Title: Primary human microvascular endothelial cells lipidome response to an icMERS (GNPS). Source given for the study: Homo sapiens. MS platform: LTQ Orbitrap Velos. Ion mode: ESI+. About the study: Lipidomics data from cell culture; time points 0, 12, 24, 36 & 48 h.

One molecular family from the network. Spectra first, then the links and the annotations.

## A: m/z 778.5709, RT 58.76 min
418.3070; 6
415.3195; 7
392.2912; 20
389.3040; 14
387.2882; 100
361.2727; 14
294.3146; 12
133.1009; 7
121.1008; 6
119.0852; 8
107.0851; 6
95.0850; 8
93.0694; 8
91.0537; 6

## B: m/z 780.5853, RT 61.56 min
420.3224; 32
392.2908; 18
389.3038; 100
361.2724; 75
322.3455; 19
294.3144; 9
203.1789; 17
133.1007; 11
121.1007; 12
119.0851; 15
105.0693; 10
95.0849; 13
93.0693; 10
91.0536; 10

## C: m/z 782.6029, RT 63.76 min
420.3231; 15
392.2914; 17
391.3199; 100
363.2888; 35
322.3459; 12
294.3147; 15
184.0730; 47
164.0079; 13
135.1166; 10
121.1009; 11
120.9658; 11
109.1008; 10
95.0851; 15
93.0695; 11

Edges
B vs A: delta m/z 2.0144, +H2
C vs B: delta m/z 2.0176, +H2

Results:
A: C45H80NO7P, seen as [M+H]+: PE O-40:6. (ether phosphatidylethanolamine)
B: Lipid PE O-40:5 (C45H82NO7P, [M+H]+), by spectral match. Belongs to ether phosphatidylethanolamine.
C: Fragment formulas: 392.2914 C20H43NO4P+, 391.3199 C25H43O3+, 363.2888 C23H39O3+, 184.0730 C5H15NO4P+. Composition C45H85NO7P+; not identified further. Likely class: Glycerophospholipids. Confidence 0.97.
